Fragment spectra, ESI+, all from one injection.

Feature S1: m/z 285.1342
285.134 100 C15H17N4O2+ (precursor)
110.071 36 C5H8N3+
120.080 16
257.139 12 C14H17N4O+ (loss of CO)
212.117 11 C13H14N3+ (loss of C2H3NO2)
166.062 5
83.059 3 C4H7N2+
81.043 3
268.111 3
82.051 2
Result: Composition C15H17N4O2+; not identified further. Likely class: Carboxylic acids and derivatives. Elutes at 47 s.
Possible structures (probability): CYCLO(-HIS-PHE), O=C1NC(Cc2cnc[nH]2)C(=O)NC1Cc1ccccc1 as [M+H]+: 49%; Phe-his, NC(Cc1ccccc1)C(=O)NC(Cc1cnc[nH]1)C(=O)O as [M+H-H2O]+: 14%; something else: 37%

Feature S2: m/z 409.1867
188.070 100 C11H10NO2+
205.097 50 C11H13N2O2+
146.059 33 C9H8NO+
118.064 13 C8H8N+
189.073 12
144.081 11 C10H10N+
143.073 8
206.099 8
159.092 6 C10H11N2+
132.080 5 C9H10N+
Result: Composition C22H25N4O4+; not identified further. Likely class: Indoles and derivatives. Elutes at 49 s.

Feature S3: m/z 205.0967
188.070 100 C11H10NO2+ (loss of NH3)
146.059 31 C9H8NO+ (loss of C2H5NO)
155.081 15
118.066 14 C8H8N+ (loss of C3H5NO2)
144.081 12 C10H10N+ (loss of CH3NO2)
159.091 9 C10H11N2+ (loss of CH2O2)
143.072 8
132.082 6
189.074 5
205.098 5 C11H13N2O2+ (precursor)
Result: Level 3: C11H12N2O2 | [M+H]+ | Tryptophan or isomer | NC(Cc1c[nH]c2ccccc12)C(=O)O The isomer O=C(O)CNCc1c[nH]c2ccccc12 fits about as well. Compound class: Organoheterocyclic compounds / Indoles and derivatives. Elutes at 56 s.

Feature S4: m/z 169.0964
141.102 100 C7H13N2O+ (loss of CO)
169.096 50 C8H13N2O2+ (precursor)
113.107 48 C6H13N2+ (loss of C2O2)
86.096 20 C5H12N+ (loss of C3HNO2)
99.052 15
114.092 14 C6H12NO+ (loss of C2HNO)
126.088 9
127.110 4
114.109 4
100.055 3
Result: Composition C8H13N2O2+; not identified further. Elutes at 60 s.

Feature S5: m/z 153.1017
153.101 100 C8H13N2O+ (precursor)
123.092 31 C7H11N2+ (loss of CH2O)
135.091 30 C8H11N2+ (loss of H2O)
122.084 14 C7H10N2+•
136.096 9
107.060 4 C6H7N2+ (loss of C2H6O)
129.984 4
80.050 2 C5H6N+ (loss of C3H7NO)
134.986 2
136.074 2 C8H10NO+ (loss of NH3)
Result: Likely formula C8H12N2O ([M+H]+, ion C8H13N2O+). Elutes at 64 s.
Possible structures for C8H12N2O [M+H]+ (probability): 2-(3,6-dimethylpyrazin-2-yl)ethanol, Cc1cnc(C)c(CCO)n1: 30%; 2-(5,6-dimethylpyrazin-2-yl)ethanol, Cc1ncc(CCO)nc1C: 7%; Cc1cnc(CCO)c(C)n1 (in silico): 6%; something else: 57%

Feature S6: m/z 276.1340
259.107 100 C14H15N2O3+ (loss of NH3)
120.080 66
231.113 54 C13H15N2O2+ (loss of CH3NO)
260.110 16
84.043 8 C4H6NO+
232.115 8
121.084 6
186.091 3
Result: Composition C14H18N3O3+; not identified further. Likely class: Carboxylic acids and derivatives. Elutes at 69 s.
Possible structures for C14H17N3O3 [M+H]+ (probability): Cyclo(S-Phe-S-Gln), NC(=O)CCC1NC(=O)C(Cc2ccccc2)NC1=O: 30%; something else: 70%

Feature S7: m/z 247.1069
205.096 100 C11H13N2O2+ (loss of C2H2O)
156.079 79
230.084 36
174.092 32 C11H12NO+ (loss of C2H3NO2)
247.105 27 C13H15N2O3+ (precursor)
120.080 26
188.064 16
206.099 16
184.068 15
229.095 15 C13H13N2O2+ (loss of H2O)
Result: Composition C13H15N2O3+; not identified further. Elutes at 77 s.

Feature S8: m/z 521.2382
261.123 100 C14H17N2O3+
262.123 16 C18H16NO+
136.074 10 C6H8N4+•
107.049 10 C7H7O+
155.081 10 C7H11N2O2+
154.073 5
233.129 4
188.069 3
113.070 2
Result: Composition C28H33N4O6+; not identified further. Likely class: Carboxylic acids and derivatives. Elutes at 80 s.

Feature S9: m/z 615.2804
615.280 100 C26H43N6O9S+ (precursor)
247.112 65
129.100 23
209.089 9
376.150 7
150.057 6
286.142 6
369.177 6
84.080 5 C5H10N+
181.093 5 C4H13N4O4+
Result: Likely formula C26H42N6O9S ([M+H]+, ion C26H43N6O9S+). Likely class: Polypeptides. Elutes at 85 s.
Possible structures for C26H42N6O9S [M+H]+ (probability): CSCCC(NC(=O)C1CCCN1C(=O)C(CCC(=O)O)NC(=O)C(CCCCN)NC(=O)C1CCC(=O)N1)C(=O)O (in silico): 23%; something else: 77%

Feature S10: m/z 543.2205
283.105 100
284.109 18
363.087 10 C21H15O6+
335.089 10
331.164 9
301.114 2
Result: Composition C28H32N4NaO6+; not identified further. Elutes at 86 s.

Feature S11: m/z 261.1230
261.123 100 C14H17N2O3+ (precursor)
136.075 37 C8H10NO+ tyrosine immonium
107.048 20 C7H7O+ hydroxybenzyl
155.080 10 C7H11N2O2+ (*C1N=C(O)C2CCCN2C1=O)
154.074 7 C7H10N2O2+•
98.059 5 C5H8NO+
233.127 4 C13H17N2O2+ (loss of CO)
147.045 3 C9H7O2+
137.078 3
113.070 3 C5H9N2O+
Result: [M+H]+, C14H16N2O3, C12CCCN1C(=O)C(Cc1ccc(O)cc1)N=C2O, cyclo(tyrosyl-prolyl) [level 2]. Belongs to Organic acids and derivatives / Carboxylic acids and derivatives. Elutes at 89 s.

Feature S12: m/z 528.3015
312.193 100
217.119 86 C9H17N2O4+
528.302 84 C24H42N5O8+ (precursor)
318.166 83 C13H24N3O6+
183.149 52 C10H19N2O+
313.198 27
211.143 27 C11H19N2O2+
510.287 20
218.123 14
86.095 14
Result: Likely formula C24H41N5O8 ([M+H]+, ion C24H42N5O8+). Likely class: Polypeptides. Elutes at 96 s.
Possible structures for C24H41N5O8 [M+H]+ (probability): CCC(C)C(NC(=O)C1CCCN1)C(=O)NC(C(=O)N1CCCC1C(=O)NC(C(=O)O)C(C)O)C(C)O (in silico): 8%; CC(C)CC(NC(=O)C1CCCN1)C(=O)NC(C(=O)N1CCCC1C(=O)NC(C(=O)O)C(C)O)C(C)O (in silico): 5%; something else: 87%

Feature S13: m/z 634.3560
244.128 100
634.354 99 C30H48N7O8+ (precursor)
129.102 43 C6H13N2O+
147.077 15 C5H11N2O3+
136.074 13 C8H10NO+
292.169 12 C20H22NO+
391.234 11
245.129 11
256.165 9 C12H22N3O3+
343.195 9
Result: Likely formula C30H47N7O8 ([M+H]+, ion C30H48N7O8+). Likely class: Carboxylic acids and derivatives. Elutes at 97 s.
Possible structures for C30H47N7O8 [M+H]+ (probability): CC(C)C(NC(=O)C(CCCCN)NC(=O)C(N)Cc1ccc(O)cc1)C(=O)N1CCCC1C(=O)NC(CCC(N)=O)C(=O)O (in silico): 21%; CC(C)C(NC(=O)C(Cc1ccc(O)cc1)NC(=O)C(N)CCCCN)C(=O)N1CCCC1C(=O)NC(CCC(N)=O)C(=O)O (in silico): 4%; something else: 75%

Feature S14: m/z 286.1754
116.071 100 C5H10NO2+
143.117 65 C7H15N2O+
222.999 33
264.032 26
86.097 24 C5H12N+
117.071 22
171.112 18 C8H15N2O2+
188.071 11
181.098 10 C9H13N2O2+
194.974 10
Result: Likely formula C13H23N3O4 ([M+H]+, ion C13H24N3O4+). Likely class: Carboxylic acids and derivatives. Elutes at 104 s.
Possible structures for C13H23N3O4 [M+H]+ (probability): Gly-Leu-Pro, CC(C)CC(NC(=O)CN)C(=O)N1CCCC1C(=O)O: 14%; CC(C)CC(N)C(=O)NCC(=O)N1CCCC1C(=O)O: 13%; Gly-Ile-Pro, CCC(C)C(NC(=O)CN)C(=O)N1CCCC1C(=O)O: 11%; Ala-Val-Pro, CC(N)C(=O)NC(C(=O)N1CCCC1C(=O)O)C(C)C: 11%; Ile-Gly-Pro, CCC(C)C(N)C(=O)NCC(=O)N1CCCC1C(=O)O: 10%; something else: 41%

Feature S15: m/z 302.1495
302.150 100 C16H20N3O3+ (precursor)
205.098 25 C11H13N2O2+ (loss of C5H7NO)
157.133 22
188.071 14 C11H10NO2+
86.097 8 C5H12N+
116.070 5 C5H10NO2+
185.128 5
125.075 4
206.110 3
117.073 3
Result: Likely formula C16H19N3O3 ([M+H]+, ion C16H20N3O3+). Likely class: Carboxylic acids and derivatives. Elutes at 105 s.
Possible structures for C16H19N3O3 [M+H]+ (probability): prolyltryptophan, O=C(O)C(Cc1c[nH]c2ccccc12)NC(=O)C1CCCN1: 41%; something else: 59%

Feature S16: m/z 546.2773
300.156 100
247.127 62
86.096 57 C5H12N+
399.224 42
187.068 28 C5H9N5O3+•
272.168 26
159.075 22 C6H11N2O3+
337.000 21
400.224 20 C22H30N3O4+
213.159 19 C11H21N2O2+
Result: Likely formula C23H39N5O10 ([M+H]+, ion C23H40N5O10+). Elutes at 105 s.

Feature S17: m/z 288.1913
86.096 100 C5H12N+
130.065 43 C9H8N+
175.108 28 C7H15N2O3+
171.113 14 C8H15N2O2+
118.086 9 C5H12NO2+
129.102 8 C6H13N2O+
288.195 7
176.113 5
143.118 5 C7H15N2O+
87.098 4
Result: Likely formula C13H25N3O4 ([M+H]+, ion C13H26N3O4+). Elutes at 123 s.
Possible structures for C13H25N3O4 [M+H]+ (probability): Gly-Val-Leu, CC(C)CC(NC(=O)C(NC(=O)CN)C(C)C)C(=O)O: 10%; Gly-Leu-Val, CC(C)CC(NC(=O)CN)C(=O)NC(C(=O)O)C(C)C: 8%; Leu-Gly-Val, CC(C)CC(N)C(=O)NCC(=O)NC(C(=O)O)C(C)C: 7%; Gly-Ile-Val, CCC(C)C(NC(=O)CN)C(=O)NC(C(=O)O)C(C)C: 6%; Gly-Val-Ile, CCC(C)C(NC(=O)C(NC(=O)CN)C(C)C)C(=O)O: 5%; something else: 64%

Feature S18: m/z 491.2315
263.138 100 C14H19N2O3+
116.070 55 C5H10NO2+
120.080 45
264.142 16
406.229 4
121.084 3
216.125 2
230.137 2
Result: Likely formula C24H34N4O5S ([M+H]+, ion C24H35N4O5S+). Likely class: Polypeptides. Elutes at 128 s.
Possible structures for C24H34N4O5S [M+H]+ (probability): CSCCC(NC(=O)C1CCCN1)C(=O)NC(Cc1ccccc1)C(=O)N1CCCC1C(=O)O (in silico): 15%; something else: 85%

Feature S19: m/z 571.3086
230.113 100 C9H16N3O4+
243.132 16
215.138 15 C10H19N2O3+
231.115 11
329.182 8
342.200 7
244.139 4
216.143 4
213.083 3
197.126 3
Result: Likely formula C25H42N6O9 ([M+H]+, ion C25H43N6O9+). Likely class: Polypeptides. Elutes at 133 s.
Possible structures for C25H42N6O9 [M+H]+ (probability): CCC(C)C(NC(=O)C(N)CCC(=O)O)C(=O)NC(C(=O)N1CCCC1C(=O)NC(CC(N)=O)C(=O)O)C(C)C: 49%; something else: 51%

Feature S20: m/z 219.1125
120.080 100
219.113 94 C12H15N2O2+ (precursor)
191.119 15
146.097 12 C10H12N+ (loss of C2H3NO2)
121.085 9
128.059 5
174.090 4 C11H12NO+ (loss of CH3NO)
118.064 4 C8H8N+
131.047 4
148.076 4
Result: Composition C12H15N2O2+; not identified further. Likely class: Carboxylic acids and derivatives. Elutes at 136 s.
Possible structures for C12H14N2O2 [M+H]+ (probability): Cyclo(L-Phe-Ala), CC1NC(=O)C(Cc2ccccc2)NC1=O: 46%; something else: 54%

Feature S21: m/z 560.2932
217.118 100 C9H17N2O4+
231.098 35 C9H15N2O5+
203.103 21 C8H15N2O4+
330.204 12 C20H28NO3+
86.096 10 C5H12N+
140.071 9 C7H10NO2+
218.118 8 C13H16NO2+
344.179 7
244.132 7 C15H18NO2+
120.081 5
Result: Likely formula C24H41N5O10 ([M+H]+, ion C24H42N5O10+). Likely class: Polypeptides. Elutes at 136 s.
Possible structures for C24H41N5O10 [M+H]+ (probability): CCC(C)C(NC(=O)C(CCC(=O)O)NC(=O)C(N)C(C)O)C(=O)N1CCCC1C(=O)NC(C(=O)O)C(C)O (in silico): 12%; CC(C)CC(NC(=O)C(CCC(=O)O)NC(=O)C(N)C(C)O)C(=O)N1CCCC1C(=O)NC(C(=O)O)C(C)O (in silico): 7%; something else: 81%

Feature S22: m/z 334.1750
120.080 100
116.070 69 C5H10NO2+
191.119 36
219.111 20 C12H15N2O2+
86.096 18 C5H12N+
121.086 11
173.131 9 C13H17+
223.103 9
232.136 6
167.084 6 C13H11+
Result: Likely formula C17H23N3O4 ([M+H]+, ion C17H24N3O4+). Elutes at 138 s.
Possible structures for C17H23N3O4 [M+H]+ (probability): Phe-Ala-Pro, CC(NC(=O)C(N)Cc1ccccc1)C(=O)N1CCCC1C(=O)O: 21%; Ala-Phe-Pro, CC(N)C(=O)NC(Cc1ccccc1)C(=O)N1CCCC1C(=O)O: 17%; something else: 62%

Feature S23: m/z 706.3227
428.214 100
429.217 21
706.321 20 C32H48N7O9S+ (precursor)
331.162 19
226.118 14 C10H16N3O3+
251.120 10 C13H19N2OS+
216.098 8
234.107 6
217.081 6 C8H13N2O5+
314.134 5
Result: Likely formula C32H47N7O9S ([M+H]+, ion C32H48N7O9S+). Likely class: Polypeptides. Elutes at 139 s.
Possible structures for C32H47N7O9S [M+H]+ (probability): CSCCC(N)C(=O)NC(Cc1ccccc1)C(=O)N1CCCC1C(=O)N1CCCC1C(=O)NC(CCC(N)=O)C(=O)NC(CO)C(=O)O (in silico): 19%; something else: 81%

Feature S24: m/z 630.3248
630.324 100 C30H44N7O8+ (precursor)
244.129 52
147.076 15 C5H11N2O3+
129.101 13 C6H13N2O+
240.136 7
120.080 6
245.131 6
130.049 5 C5H8NO3+
391.197 4 C19H27N4O5+
222.124 4
Result: Likely formula C30H43N7O8 ([M+H]+, ion C30H44N7O8+). Likely class: Polypeptides. Elutes at 141 s.
Possible structures for C30H43N7O8 [M+H]+ (probability): NCCCCC(NC(=O)C1CCC(=O)N1)C(=O)NC(Cc1ccccc1)C(=O)N1CCCC1C(=O)NC(CCC(N)=O)C(=O)O (in silico): 23%; something else: 77%

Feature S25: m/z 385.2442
215.138 100 C10H19N2O3+
272.160 50 C12H22N3O4+
155.083 25
86.096 20 C5H12N+
127.085 18
216.142 17
268.167 13
273.165 11
128.109 10
385.240 10 C18H33N4O5+ (precursor)
Result: Likely formula C18H32N4O5 ([M+H]+, ion C18H33N4O5+). Likely class: Polypeptides. Elutes at 142 s.
Possible structures for C18H32N4O5 [M+H]+ (probability): CCC(C)C(N)C(=O)NCC(=O)N1CCCC1C(=O)NC(C(=O)O)C(C)C (in silico): 11%; CC(C)CC(N)C(=O)NCC(=O)N1CCCC1C(=O)NC(C(=O)O)C(C)C (in silico): 11%; something else: 78%

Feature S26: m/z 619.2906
341.181 100 C15H25N4O5+
244.129 26 C10H18N3O4+
342.184 14
147.075 7 C5H11N2O3+
251.122 6
279.115 5
619.294 4 C29H43N6O7S+ (precursor)
376.169 4
130.050 3
206.100 3
Result: Likely formula C29H42N6O7S ([M+H]+, ion C29H43N6O7S+). Likely class: Polypeptides. Elutes at 142 s.
Possible structures for C29H42N6O7S [M+H]+ (probability): CSCCC(N)C(=O)NC(Cc1ccccc1)C(=O)N1CCCC1C(=O)N1CCCC1C(=O)NC(CCC(N)=O)C(=O)O (in silico): 22%; something else: 78%

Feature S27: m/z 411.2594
215.139 100 C10H19N2O3+
298.175 59 C14H24N3O4+
195.112 38 C10H15N2O2+
197.128 36 C10H17N2O2+
153.101 32 C8H13N2O+
411.261 29 C20H35N4O5+ (precursor)
169.132 18 C9H17N2O+
139.122 16 C8H15N2+
167.117 14 C9H15N2O+
216.143 10
Result: Likely formula C20H34N4O5 ([M+H]+, ion C20H35N4O5+). Elutes at 144 s.

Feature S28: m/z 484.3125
272.160 100 C12H22N3O4+
215.138 68 C10H19N2O3+
484.311 39 C23H42N5O6+ (precursor)
127.086 25 C6H11N2O+
155.081 21 C7H11N2O2+
86.095 14 C5H12N+
273.164 13
213.158 11
385.246 10
185.163 10 C10H21N2O+
Result: Likely formula C23H41N5O6 ([M+H]+, ion C23H42N5O6+). Likely class: Polypeptides. Elutes at 147 s.
Possible structures for C23H41N5O6 [M+H]+ (probability): CC(C)CC(NC(=O)C(N)C(C)C)C(=O)NCC(=O)N1CCCC1C(=O)NC(C(=O)O)C(C)C: 47%; CCC(C)C(NC(=O)C(N)C(C)C)C(=O)NCC(=O)N1CCCC1C(=O)NC(C(=O)O)C(C)C (in silico): 4%; CCC(C)C(N)C(=O)NC(C(=O)NCC(=O)N1CCCC1C(=O)NC(C(=O)O)C(C)C)C(C)C (in silico): 4%; something else: 45%

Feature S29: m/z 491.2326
213.123 100 C10H17N2O3+
116.070 12 C5H10NO2+
279.131 11
136.076 10 C8H10NO+
251.122 10 C13H19N2OS+
214.126 9
120.079 7
206.098 6 C12H16NS+
213.159 6 C11H21N2O2+
229.154 3
Result: Likely formula C24H34N4O5S ([M+H]+, ion C24H35N4O5S+). Likely class: Polypeptides. Elutes at 148 s.
Possible structures for C24H34N4O5S [M+H]+ (probability): CSCCC(N)C(=O)NC(Cc1ccccc1)C(=O)N1CCCC1C(=O)N1CCCC1C(=O)O (in silico): 20%; something else: 80%

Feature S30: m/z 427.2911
215.138 100 C10H19N2O3+
86.096 12 C5H12N+
185.165 12 C10H21N2O+
216.141 11
116.070 8 C5H10NO2+
199.143 7 C10H19N2O2+
213.159 7 C11H21N2O2+
136.075 5 C8H10NO+
283.142 5
229.153 4 C11H21N2O3+
Result: Likely formula C21H38N4O5 ([M+H]+, ion C21H39N4O5+). Likely class: Polypeptides. Elutes at 149 s.
Possible structures for C21H38N4O5 [M+H]+ (probability): CC(C)CC(NC(=O)C(N)C(C)C)C(=O)N1CCCC1C(=O)NC(C(=O)O)C(C)C: 10%; CCC(C)C(NC(=O)C(N)C(C)C)C(=O)N1CCCC1C(=O)NC(C(=O)O)C(C)C (in silico): 5%; something else: 85%

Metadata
Study organism: Homo sapiens
Mass spectrometer: maXis
Preparation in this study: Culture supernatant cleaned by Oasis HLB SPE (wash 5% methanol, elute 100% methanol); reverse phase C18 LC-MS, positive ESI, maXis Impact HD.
Strain: Porphyromonas sp. KLE1280
Setting: anaerobic
Extract: SPE, 100% methanol elution
Medium: tryptic soy broth
Method: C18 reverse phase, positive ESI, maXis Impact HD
Material: culture supernatant
Study: HMP cultures full set
